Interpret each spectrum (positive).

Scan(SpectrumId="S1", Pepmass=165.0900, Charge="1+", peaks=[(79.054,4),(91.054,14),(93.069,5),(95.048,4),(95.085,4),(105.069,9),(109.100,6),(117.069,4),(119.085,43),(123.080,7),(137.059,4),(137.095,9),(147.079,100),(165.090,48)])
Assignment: Main product ions: 147.079 C10H11O+, 119.085 C9H11+. Ion formula C10H13O2+; adduct and structure open. RT 334 s.

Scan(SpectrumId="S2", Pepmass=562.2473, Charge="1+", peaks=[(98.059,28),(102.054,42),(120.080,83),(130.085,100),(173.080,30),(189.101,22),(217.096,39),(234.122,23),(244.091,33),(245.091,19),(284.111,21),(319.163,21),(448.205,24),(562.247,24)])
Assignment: Fragments: 244.091 C9H14N3O5+, 217.096 C12H13N2O2+, 173.080 C8H13O4+, 130.085 C6H12NO2+, 120.080 C8H10N+, 102.054 C4H8NO2+. C26H36N5O9+; most likely C26H35N5O9 as [M+H]+. No structure assigned. RT 321 s.

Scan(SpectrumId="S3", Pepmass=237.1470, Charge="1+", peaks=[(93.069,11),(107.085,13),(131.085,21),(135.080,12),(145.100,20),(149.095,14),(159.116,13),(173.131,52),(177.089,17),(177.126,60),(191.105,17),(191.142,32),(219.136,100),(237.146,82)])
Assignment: Assigned ions: 219.136 C14H19O2+, 177.126 C12H17O+. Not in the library, but it fragments like parthenolide (C=C1C(=O)OC2C1CCC(C)=CCCC1(C)OC21) offset by -12.0000 = -C. (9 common, 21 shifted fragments) Formula C14H20O3, [M+H]+. The scaffold is a hypothesis. RT 341 s.

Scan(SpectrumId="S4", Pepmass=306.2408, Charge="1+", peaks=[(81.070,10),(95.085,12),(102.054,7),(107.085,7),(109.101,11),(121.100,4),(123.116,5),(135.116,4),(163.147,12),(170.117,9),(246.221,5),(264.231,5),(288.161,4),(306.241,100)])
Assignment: Peaks explained: 163.147 C12H19+, 109.101 C8H13+, 95.085 C7H11+. Ion formula C19H32NO2+; adduct and structure open. RT 328 s.

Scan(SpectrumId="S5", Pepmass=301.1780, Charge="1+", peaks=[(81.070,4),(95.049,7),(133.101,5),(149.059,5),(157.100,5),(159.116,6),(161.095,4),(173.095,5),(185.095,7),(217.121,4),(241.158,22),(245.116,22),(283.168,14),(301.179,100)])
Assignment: Ion formula C19H25O3+; adduct and structure open. RT 320 s.

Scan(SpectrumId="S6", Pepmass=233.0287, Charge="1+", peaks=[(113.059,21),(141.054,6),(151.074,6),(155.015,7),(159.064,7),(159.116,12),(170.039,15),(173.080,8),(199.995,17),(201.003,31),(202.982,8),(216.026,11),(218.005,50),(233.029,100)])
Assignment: Assigned ions: 202.982 C7H7O3S2+, 201.003 C8H9O2S2+, 155.015 C7H7O2S+, 113.059 C6H9O2+. C9H13O3S2+; most likely C9H12O3S2 as [M+H]+. No structure assigned. RT 328 s.

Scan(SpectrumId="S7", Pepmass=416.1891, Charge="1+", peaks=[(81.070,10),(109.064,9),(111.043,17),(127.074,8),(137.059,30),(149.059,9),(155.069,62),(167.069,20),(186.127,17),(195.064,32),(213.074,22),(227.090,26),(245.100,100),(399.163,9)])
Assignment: Peaks explained: 245.100 C11H17O6+, 195.064 C10H11O4+, 155.069 C8H11O3+. C19H30NO9+; most likely C19H26O9 as [M+NH4]+. No structure assigned. RT 321 s.

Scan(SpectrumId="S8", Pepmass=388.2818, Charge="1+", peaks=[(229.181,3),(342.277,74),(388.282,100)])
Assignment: Ion formula C24H38NO3+; adduct and structure open. RT 343 s.

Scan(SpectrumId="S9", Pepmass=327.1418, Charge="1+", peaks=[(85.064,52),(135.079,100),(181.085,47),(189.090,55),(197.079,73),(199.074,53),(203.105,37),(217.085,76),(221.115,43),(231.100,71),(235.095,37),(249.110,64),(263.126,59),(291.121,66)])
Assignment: Fragments: 217.085 C13H13O3+, 197.079 C10H13O4+, 135.079 C9H11O+. C16H23O7+; most likely C16H22O7 as [M+H]+. No structure assigned. RT 337 s.
Ranked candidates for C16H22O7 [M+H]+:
  COC1=C(OC)C(=O)C(CCC(C)(O)CCC(=O)O)=C(C)C1=O (in silico) (13%)
  Boletunone A, COCC1=CCC2(C)C(O)C3C(C)COC(=O)C3OC2(O)C1=O (4%)
  none of these (83%)

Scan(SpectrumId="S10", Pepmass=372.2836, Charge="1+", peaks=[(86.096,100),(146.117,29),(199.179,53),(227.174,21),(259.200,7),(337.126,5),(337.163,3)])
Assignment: Main product ions: 259.200 C13H27N2O3+, 227.174 C12H23N2O2+, 199.179 C11H23N2O+, 146.117 C7H16NO2+, 86.096 C5H12N+. C19H38N3O4+; most likely C19H37N3O4 as [M+H]+. No structure assigned. RT 320 s.

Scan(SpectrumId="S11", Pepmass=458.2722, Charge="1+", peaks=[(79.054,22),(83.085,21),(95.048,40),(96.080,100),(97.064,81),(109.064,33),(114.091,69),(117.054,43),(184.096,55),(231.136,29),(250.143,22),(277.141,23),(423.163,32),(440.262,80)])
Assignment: Peaks explained: 440.262 C23H38NO7+, 97.064 C6H9O+, 96.080 C6H10N+. Ion formula C23H40NO8+; adduct and structure open. RT 330 s.

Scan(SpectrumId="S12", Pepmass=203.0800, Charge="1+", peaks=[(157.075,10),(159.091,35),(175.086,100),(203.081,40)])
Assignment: Fragments: 175.086 C10H11N2O+, 159.091 C10H11N2+, 157.075 C10H9N2+. Ion formula C11H11N2O2+; adduct and structure open. RT 339 s.

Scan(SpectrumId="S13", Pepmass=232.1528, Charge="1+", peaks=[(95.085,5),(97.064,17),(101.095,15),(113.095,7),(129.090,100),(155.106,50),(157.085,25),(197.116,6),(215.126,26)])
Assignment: Ion formula C11H22NO4+; adduct and structure open. RT 336 s.

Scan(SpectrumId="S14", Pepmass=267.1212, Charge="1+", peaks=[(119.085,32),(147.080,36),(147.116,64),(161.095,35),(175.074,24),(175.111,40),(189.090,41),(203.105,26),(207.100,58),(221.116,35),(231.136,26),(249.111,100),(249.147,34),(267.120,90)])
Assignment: Fragments: 249.111 C14H17O4+, 147.116 C11H15+. Ion formula C14H19O5+; adduct and structure open. RT 344 s.

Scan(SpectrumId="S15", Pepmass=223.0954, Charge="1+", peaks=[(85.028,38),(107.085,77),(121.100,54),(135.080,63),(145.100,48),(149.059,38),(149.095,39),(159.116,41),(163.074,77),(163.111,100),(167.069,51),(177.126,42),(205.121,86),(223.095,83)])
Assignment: Fragments: 167.069 C9H11O3+, 163.074 C10H11O2+, 145.100 C11H13+, 135.080 C9H11O+, 121.100 C9H13+, 107.085 C8H11+. Ion formula C12H15O4+; adduct and structure open. RT 333 s.

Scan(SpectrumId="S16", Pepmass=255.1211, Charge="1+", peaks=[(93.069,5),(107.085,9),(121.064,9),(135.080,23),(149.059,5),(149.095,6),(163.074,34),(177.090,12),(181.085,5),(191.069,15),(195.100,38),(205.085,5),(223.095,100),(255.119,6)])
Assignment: Main product ions: 223.095 C12H15O4+, 195.100 C11H15O3+, 163.074 C10H11O2+, 135.080 C9H11O+. C13H19O5+; most likely C13H18O5 as [M+H]+. No structure assigned. RT 331 s.

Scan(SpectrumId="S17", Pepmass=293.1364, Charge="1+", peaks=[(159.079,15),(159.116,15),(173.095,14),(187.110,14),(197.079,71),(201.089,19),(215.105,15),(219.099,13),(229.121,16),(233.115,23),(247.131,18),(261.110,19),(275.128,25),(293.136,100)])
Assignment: Fragment formulas: 233.115 C14H17O3+, 197.079 C10H13O4+. Ion formula C16H21O5+; adduct and structure open. RT 337 s.

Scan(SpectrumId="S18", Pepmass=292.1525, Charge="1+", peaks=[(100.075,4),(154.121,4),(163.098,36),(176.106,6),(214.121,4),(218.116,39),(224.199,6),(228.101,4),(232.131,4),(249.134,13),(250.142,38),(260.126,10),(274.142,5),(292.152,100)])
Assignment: C16H22NO4+; most likely C16H21NO4 as [M+H]+. No structure assigned. RT 334 s.

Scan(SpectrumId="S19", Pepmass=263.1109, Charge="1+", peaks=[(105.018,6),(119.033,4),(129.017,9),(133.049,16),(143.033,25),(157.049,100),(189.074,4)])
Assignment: Fragment formulas: 157.049 C7H9O4+, 143.033 C6H7O4+, 133.049 C5H9O4+, 129.017 C5H5O4+, 119.033 C4H7O4+, 105.018 C3H5O4+. C11H19O7+; most likely C11H18O7 as [M+H]+. No structure assigned. Likely class: Carboxylic acids and derivatives. RT 332 s.

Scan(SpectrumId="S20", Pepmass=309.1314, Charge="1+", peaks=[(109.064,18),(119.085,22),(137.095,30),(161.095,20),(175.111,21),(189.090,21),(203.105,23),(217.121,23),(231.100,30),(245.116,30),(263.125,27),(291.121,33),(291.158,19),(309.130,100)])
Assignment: Peaks explained: 291.121 C16H19O5+, 263.125 C15H19O4+, 245.116 C15H17O3+, 231.100 C14H15O3+, 203.105 C13H15O2+, 137.095 C9H13O+. Tentative composition C16H21O6+. RT 325 s.

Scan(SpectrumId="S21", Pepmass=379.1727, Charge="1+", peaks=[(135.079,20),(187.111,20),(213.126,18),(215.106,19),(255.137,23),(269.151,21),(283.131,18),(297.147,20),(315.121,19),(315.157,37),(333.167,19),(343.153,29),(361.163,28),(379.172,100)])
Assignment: Assigned ions: 361.163 C20H25O6+, 343.153 C20H23O5+, 315.157 C19H23O4+, 255.137 C17H19O2+, 187.111 C13H15O+, 135.079 C9H11O+. C20H27O7+; most likely C20H26O7 as [M+H]+. No structure assigned. RT 340 s.

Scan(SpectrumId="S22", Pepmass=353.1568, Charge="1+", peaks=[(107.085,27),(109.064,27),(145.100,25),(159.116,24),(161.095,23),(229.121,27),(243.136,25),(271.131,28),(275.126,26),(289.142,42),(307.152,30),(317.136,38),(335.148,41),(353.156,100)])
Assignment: C18H25O7+; most likely C18H24O7 as [M+H]+. No structure assigned. RT 340 s.

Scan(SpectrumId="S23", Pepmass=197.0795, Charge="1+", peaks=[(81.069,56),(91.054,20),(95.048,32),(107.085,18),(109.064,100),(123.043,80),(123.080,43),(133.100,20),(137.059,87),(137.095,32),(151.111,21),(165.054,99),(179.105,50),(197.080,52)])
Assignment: Fragment formulas: 165.054 C9H9O3+, 137.059 C8H9O2+, 109.064 C7H9O+. Ion formula C10H13O4+; adduct and structure open. Possibly an in-source product of S17. RT 339 s.

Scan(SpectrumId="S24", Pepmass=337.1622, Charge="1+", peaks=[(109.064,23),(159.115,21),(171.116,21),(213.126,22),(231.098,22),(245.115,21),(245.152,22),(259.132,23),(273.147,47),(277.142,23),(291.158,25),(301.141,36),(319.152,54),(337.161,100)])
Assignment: Fragments: 319.152 C18H23O5+, 301.141 C18H21O4+, 291.158 C17H23O4+, 273.147 C17H21O3+. C18H25O6+; most likely C18H24O6 as [M+H]+. No structure assigned. RT 349 s.

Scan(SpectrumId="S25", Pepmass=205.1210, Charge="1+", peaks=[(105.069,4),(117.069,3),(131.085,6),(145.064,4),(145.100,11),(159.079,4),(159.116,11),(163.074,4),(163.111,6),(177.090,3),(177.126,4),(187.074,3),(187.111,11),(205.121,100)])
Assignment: Fragments: 187.111 C13H15O+, 145.100 C11H13+. Ion formula C13H17O2+; adduct and structure open. RT 343 s.

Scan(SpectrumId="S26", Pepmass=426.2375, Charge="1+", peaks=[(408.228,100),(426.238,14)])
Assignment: Ion formula C24H37KNO3+; adduct and structure open. Another ion of the same compound would help confirm this. RT 347 s.

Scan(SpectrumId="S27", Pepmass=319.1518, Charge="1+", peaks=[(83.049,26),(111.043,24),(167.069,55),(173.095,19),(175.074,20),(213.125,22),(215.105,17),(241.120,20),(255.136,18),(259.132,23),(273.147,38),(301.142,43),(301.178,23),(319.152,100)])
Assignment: Peaks explained: 301.142 C18H21O4+, 273.147 C17H21O3+, 259.132 C16H19O3+, 167.069 C9H11O3+, 111.043 C6H7O2+, 83.049 C5H7O+. Ion formula C18H23O5+; adduct and structure open. RT 344 s.

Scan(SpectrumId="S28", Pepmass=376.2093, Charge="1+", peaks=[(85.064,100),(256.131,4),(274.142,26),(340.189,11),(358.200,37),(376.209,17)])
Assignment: Assigned ions: 358.200 C21H28NO4+, 340.189 C21H26NO3+, 274.142 C16H20NO3+, 256.131 C16H18NO2+, 85.064 C5H9O+. Ion formula C21H30NO5+; adduct and structure open. RT 346 s.

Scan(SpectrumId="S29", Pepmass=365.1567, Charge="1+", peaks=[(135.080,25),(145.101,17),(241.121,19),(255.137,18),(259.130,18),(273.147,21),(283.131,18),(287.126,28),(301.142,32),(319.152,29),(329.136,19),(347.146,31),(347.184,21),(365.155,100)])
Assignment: Fragment formulas: 347.146 C19H23O6+, 301.142 C18H21O4+. C19H25O7+; most likely C19H24O7 as [M+H]+. No structure assigned. RT 338 s.

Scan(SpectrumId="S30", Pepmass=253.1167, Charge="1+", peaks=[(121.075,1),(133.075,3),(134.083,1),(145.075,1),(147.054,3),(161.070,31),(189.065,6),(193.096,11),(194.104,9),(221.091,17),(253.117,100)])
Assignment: Assigned ions: 221.091 C11H13N2O3+, 193.096 C10H13N2O2+, 189.065 C10H9N2O2+, 161.070 C9H9N2O+. C12H17N2O4+; most likely C12H16N2O4 as [M+H]+. No structure assigned. RT 323 s.
Ranked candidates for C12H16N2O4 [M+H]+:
  methyl 3-[5-(3-methoxy-3-oxopropyl)pyrazin-2-yl]propanoate, COC(=O)CCc1cnc(CCC(=O)OC)cn1 (11%)
  none of these (89%)

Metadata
Source given for the study: environmental samples
Instrument: Q Exactive
Preparation in this study: Seawater DOM extracted by PPL solid-phase extraction; aerosol samples collected on filters; LC-MS/MS on Q Exactive; 10 uL injection for DOM.
Bloom: 3
Setting: BEAST 2018 mesocosm experiment
Extract: PPL solid-phase extraction
Material: seawater dissolved organic matter
Title: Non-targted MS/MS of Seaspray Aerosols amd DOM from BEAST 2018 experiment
